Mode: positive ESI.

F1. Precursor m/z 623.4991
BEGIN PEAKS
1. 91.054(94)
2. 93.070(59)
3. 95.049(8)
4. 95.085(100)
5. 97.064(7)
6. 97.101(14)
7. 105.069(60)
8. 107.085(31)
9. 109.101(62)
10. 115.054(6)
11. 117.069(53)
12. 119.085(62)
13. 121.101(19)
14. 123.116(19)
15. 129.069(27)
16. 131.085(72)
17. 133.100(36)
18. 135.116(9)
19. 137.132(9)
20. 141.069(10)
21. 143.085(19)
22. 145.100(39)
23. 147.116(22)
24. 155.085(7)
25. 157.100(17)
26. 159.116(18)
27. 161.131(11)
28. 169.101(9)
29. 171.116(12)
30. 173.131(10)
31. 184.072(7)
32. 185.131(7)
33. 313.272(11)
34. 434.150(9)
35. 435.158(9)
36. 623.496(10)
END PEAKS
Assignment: Ion C41H67O4+, likely [M+H-H2O]+ of C41H68O5; structure open. RT 34.5 min.

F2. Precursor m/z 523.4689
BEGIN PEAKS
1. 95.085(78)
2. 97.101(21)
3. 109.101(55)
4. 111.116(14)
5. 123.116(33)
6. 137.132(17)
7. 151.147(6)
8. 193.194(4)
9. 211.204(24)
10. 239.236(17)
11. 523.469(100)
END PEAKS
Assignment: Composition C33H63O4+; not identified further. RT 35.1 min.

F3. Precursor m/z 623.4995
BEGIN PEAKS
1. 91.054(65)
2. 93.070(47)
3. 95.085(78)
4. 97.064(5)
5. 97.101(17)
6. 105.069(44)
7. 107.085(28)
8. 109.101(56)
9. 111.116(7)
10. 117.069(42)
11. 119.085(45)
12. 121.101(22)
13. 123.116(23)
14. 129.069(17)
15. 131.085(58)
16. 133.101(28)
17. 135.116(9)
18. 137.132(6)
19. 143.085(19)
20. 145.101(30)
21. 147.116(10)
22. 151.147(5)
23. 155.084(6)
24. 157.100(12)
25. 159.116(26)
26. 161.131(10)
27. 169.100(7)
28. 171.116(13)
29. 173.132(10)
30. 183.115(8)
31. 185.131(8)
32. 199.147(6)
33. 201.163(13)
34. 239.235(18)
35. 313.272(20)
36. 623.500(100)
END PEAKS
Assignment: Ion C41H67O4+, likely [M+H-H2O]+ of C41H68O5; structure open. RT 35.5 min.

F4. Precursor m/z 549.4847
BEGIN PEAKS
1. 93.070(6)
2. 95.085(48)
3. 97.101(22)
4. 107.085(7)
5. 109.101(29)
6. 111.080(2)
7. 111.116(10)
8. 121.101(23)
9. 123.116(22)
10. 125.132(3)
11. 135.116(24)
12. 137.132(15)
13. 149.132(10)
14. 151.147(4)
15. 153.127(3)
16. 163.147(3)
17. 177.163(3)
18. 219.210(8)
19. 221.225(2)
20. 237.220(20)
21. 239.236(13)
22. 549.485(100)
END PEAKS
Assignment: Composition C35H65O4+; not identified further. RT 36.3 min.

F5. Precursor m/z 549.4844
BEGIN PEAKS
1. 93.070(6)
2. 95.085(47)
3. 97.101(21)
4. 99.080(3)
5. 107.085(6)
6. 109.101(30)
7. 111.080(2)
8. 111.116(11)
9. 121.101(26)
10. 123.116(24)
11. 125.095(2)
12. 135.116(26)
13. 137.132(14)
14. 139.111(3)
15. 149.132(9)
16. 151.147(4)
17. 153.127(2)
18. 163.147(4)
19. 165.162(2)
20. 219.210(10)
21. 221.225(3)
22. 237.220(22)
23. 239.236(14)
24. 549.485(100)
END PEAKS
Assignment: Composition C35H65O4+; not identified further. RT 37.4 min.

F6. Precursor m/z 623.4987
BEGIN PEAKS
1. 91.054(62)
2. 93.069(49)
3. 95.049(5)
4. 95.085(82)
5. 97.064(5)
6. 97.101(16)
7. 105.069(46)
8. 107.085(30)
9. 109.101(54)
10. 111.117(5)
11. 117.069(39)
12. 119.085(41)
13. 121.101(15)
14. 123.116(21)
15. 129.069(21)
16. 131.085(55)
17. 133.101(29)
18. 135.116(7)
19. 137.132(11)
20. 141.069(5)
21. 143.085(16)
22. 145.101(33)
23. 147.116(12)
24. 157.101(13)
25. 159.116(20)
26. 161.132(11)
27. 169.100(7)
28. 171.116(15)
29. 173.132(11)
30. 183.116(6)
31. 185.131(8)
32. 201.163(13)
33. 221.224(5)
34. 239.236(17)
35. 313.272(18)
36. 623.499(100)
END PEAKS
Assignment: Ion C41H67O4+, likely [M+H-H2O]+ of C41H68O5; structure open. Likely class: Glycerolipids. RT 37.6 min.

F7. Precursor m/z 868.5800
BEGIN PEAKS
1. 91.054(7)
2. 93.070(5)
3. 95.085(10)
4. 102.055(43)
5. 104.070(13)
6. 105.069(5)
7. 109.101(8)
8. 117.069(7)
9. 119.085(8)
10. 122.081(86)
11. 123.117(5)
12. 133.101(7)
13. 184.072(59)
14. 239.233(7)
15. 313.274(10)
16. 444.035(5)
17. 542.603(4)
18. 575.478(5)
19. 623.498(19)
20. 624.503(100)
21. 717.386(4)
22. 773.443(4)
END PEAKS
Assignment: Formula only (level 4): ion C51H83NO8P+; adduct uncertain. RT 38.3 min.

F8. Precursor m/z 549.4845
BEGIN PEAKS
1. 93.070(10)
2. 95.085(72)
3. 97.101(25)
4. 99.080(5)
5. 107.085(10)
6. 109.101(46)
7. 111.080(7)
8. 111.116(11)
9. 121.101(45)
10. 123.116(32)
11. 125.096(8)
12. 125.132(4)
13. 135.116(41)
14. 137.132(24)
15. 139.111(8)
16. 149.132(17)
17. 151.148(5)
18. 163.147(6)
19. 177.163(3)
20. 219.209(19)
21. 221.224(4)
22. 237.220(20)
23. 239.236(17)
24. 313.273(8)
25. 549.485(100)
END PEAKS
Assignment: Composition C35H65O4+; not identified further. Likely class: Glycerolipids. RT 38.5 min.

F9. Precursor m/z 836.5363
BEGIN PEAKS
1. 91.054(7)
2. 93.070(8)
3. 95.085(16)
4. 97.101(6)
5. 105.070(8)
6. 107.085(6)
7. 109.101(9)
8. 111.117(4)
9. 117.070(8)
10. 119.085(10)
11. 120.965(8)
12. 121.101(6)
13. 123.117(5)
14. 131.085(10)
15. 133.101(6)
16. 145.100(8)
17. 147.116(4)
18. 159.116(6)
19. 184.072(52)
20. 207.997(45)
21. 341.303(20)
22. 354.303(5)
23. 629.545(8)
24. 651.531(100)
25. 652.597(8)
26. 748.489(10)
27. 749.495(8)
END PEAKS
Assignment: Lipid PS 40:6 (C46H78NO10P, [M+H]+); chains and positions are not fixed. RT 39.9 min.

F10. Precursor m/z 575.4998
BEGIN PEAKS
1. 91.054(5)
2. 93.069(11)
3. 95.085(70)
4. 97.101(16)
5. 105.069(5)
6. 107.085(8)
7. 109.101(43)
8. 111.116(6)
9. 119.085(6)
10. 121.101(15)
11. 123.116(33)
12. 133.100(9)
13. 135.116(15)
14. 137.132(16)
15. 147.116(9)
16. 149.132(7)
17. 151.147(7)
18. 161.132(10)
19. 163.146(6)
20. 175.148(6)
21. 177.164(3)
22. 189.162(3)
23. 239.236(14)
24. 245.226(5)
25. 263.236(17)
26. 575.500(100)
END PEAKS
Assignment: Composition C37H67O4+; not identified further. RT 41.3 min.

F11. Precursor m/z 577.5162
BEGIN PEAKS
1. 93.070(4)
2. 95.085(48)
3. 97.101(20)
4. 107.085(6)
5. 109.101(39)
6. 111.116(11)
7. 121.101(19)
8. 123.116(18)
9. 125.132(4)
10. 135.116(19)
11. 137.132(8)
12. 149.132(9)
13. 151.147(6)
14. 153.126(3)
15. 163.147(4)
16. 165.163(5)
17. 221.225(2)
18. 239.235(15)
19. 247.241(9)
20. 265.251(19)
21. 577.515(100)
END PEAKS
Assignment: Composition C37H69O4+; not identified further. RT 41.8 min.

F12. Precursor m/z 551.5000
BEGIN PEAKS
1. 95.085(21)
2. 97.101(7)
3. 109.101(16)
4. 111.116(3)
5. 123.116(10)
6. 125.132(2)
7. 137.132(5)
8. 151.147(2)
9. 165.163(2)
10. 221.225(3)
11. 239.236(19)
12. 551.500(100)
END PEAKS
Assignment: Composition C35H67O4+; not identified further. RT 42.2 min.

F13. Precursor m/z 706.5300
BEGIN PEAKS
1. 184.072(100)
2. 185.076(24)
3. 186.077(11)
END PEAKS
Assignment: Ion C38H77NO8P+, likely [M+H]+ of C38H76NO8P; structure open. RT 42.8 min.

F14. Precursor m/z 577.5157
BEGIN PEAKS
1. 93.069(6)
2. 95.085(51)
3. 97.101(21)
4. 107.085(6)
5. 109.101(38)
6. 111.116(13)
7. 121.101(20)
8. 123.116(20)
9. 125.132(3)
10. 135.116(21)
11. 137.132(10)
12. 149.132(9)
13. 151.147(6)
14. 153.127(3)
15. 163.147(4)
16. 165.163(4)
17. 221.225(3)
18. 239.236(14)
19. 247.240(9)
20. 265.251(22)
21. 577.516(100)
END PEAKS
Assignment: Composition C37H69O4+; not identified further. RT 42.9 min.

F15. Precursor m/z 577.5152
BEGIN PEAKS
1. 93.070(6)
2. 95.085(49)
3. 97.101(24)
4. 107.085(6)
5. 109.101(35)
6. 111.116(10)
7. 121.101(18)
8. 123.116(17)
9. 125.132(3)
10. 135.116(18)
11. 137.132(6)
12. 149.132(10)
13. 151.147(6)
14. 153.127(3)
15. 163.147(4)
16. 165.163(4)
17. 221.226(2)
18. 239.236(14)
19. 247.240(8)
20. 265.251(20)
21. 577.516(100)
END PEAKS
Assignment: Composition C37H69O4+; not identified further. Likely class: Glycerolipids. RT 43.9 min.

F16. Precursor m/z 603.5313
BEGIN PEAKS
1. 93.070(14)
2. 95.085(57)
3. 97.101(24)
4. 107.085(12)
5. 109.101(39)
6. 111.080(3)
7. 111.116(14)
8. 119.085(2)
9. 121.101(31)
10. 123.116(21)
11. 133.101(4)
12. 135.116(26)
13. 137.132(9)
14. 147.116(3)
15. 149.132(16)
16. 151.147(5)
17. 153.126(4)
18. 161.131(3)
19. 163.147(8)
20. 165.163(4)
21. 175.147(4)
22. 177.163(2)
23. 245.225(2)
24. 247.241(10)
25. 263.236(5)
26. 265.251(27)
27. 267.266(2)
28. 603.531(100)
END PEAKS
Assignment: Ion C39H71O4+, likely [M+H-H2O]+ of C39H72O5; structure open. RT 44.6 min.

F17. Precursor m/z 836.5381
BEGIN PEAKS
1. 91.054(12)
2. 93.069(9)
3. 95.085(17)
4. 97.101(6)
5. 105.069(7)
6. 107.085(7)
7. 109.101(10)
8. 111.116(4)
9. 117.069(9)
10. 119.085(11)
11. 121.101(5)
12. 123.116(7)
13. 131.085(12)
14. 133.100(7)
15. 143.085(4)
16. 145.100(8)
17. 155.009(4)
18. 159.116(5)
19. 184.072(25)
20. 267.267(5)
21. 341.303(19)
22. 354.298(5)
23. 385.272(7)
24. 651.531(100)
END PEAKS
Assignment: Lipid: PS 40:6 (C46H78NO10P, [M+H]+). RT 44.7 min.

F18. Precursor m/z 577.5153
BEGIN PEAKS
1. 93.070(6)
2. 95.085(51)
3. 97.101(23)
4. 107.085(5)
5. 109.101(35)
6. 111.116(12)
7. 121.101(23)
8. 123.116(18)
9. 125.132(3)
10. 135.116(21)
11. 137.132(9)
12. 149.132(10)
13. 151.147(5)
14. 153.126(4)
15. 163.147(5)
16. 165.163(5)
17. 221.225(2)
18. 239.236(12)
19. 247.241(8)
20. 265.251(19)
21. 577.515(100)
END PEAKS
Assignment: Composition C37H69O4+; not identified further. RT 45.0 min.

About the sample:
Sample origin: Mus musculus
MS platform: LTQ Orbitrap Velos
Time: 2 days
Method: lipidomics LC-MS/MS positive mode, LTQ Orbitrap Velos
Material: lung
Data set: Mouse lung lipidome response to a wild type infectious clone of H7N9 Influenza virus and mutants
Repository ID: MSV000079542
